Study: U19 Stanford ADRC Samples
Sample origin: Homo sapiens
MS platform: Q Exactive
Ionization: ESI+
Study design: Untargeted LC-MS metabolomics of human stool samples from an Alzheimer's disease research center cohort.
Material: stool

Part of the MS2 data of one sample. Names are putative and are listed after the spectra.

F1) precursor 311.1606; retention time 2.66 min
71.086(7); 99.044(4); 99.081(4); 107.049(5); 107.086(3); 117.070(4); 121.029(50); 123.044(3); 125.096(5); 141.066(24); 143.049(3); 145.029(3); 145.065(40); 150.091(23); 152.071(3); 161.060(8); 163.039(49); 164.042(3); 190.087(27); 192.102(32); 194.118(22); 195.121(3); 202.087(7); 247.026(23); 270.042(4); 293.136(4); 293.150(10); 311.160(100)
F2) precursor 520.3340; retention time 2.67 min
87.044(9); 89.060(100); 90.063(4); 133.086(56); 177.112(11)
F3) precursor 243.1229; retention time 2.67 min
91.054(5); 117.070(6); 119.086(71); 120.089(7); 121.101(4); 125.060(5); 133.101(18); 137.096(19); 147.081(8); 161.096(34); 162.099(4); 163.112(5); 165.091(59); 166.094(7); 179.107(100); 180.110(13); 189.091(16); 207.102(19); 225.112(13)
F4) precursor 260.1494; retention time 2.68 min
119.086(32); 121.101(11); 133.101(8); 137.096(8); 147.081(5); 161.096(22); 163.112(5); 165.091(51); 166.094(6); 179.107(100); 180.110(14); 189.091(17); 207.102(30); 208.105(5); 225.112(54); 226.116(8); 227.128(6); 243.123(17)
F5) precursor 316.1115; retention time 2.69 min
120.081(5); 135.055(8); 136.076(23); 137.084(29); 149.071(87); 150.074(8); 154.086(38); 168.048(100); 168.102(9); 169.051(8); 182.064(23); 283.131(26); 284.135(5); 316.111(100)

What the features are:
F1 (311.1606): Best formula C15H22N2O5 as [M+H]+; not identified further.
Peak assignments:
71.086: C5H11+
99.044: C5H7O2+
99.081: C6H11O+
107.049: C7H7O+
107.086: C8H11+
117.070: C9H9+
121.029: C7H5O2+
123.044: C7H7O2+
125.096: C8H13O+
141.066: C6H9N2O2+
143.049: C10H7O+
145.029: C9H5O2+
145.065: C10H9O+
150.091: C9H12NO+
152.071: C8H10NO2+
161.060: C10H9O2+
163.039: C9H7O3+
190.087: C11H12NO2+
192.102: C11H14NO2+
194.118: C11H16NO2+
202.087: C12H12NO2+
293.150: C15H21N2O4+ (loss of H2O)
311.160: C15H23N2O5+ (precursor)
F2 (520.3340): Neutral formula C22H46O12 ([M+NH4]+); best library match undecaethylene glycol, SMILES C(COCCOCCOCCOCCO)OCCOCCOCCOCCOCCOCCO. No standard was run, so an isomer is possible. Compound class: Organic oxygen compounds > Organooxygen compounds.
Peak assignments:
87.044: C4H7O2+
89.060: C4H9O2+
133.086: C6H13O3+
177.112: C8H17O4+
F3 (243.1229): Composition C12H19O5+; not identified further. Confidence 1.00.
Peak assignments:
91.054: C7H7+
117.070: C9H9+
119.086: C9H11+
121.101: C9H13+
125.060: C7H9O2+
133.101: C10H13+
137.096: C9H13O+
147.081: C10H11O+ (loss of C2H8O4)
161.096: C11H13O+ (loss of CH6O4)
163.112: C11H15O+ (loss of CH4O4)
165.091: C10H13O2+ (loss of C2H6O3)
179.107: C11H15O2+ (loss of CH2O2 + H2O)
189.091: C12H13O2+ (loss of 3 H2O)
207.102: C12H15O3+ (loss of 2 H2O)
225.112: C12H17O4+ (loss of H2O)
F4 (260.1494): Composition C12H22NO5+; not identified further. Confidence 1.00.
Peak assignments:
119.086: C9H11+
121.101: C9H13+
133.101: C10H13+
137.096: C9H13O+
147.081: C10H11O+
161.096: C11H13O+ (loss of CH9NO4)
163.112: C11H15O+ (loss of CH7NO4)
165.091: C10H13O2+ (loss of C2H9NO3)
179.107: C11H15O2+ (loss of CH7NO3)
189.091: C12H13O2+ (loss of H9NO3)
207.102: C12H15O3+ (loss of 2 H2O + NH3)
225.112: C12H17O4+ (loss of H2O + NH3)
243.123: C12H19O5+ (loss of NH3)
F5 (316.1115): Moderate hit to Omeprazole 4-desmethylthioether, COc1ccc2[nH]c(SCc3[nH]cc(C)c(=O)c3C)nc2c1; C16H17N3O2S as [M+H]+. The formula is firmer than the structure. Belongs to Organoheterocyclic compounds / Benzimidazoles.
Peak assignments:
136.076: C8H10NO+
137.084: C8H11NO+•
149.071: C8H9N2O+
168.048: C8H10NOS+
283.131: C16H17N3O2+•
316.111: C16H18N3O2S+ (precursor)
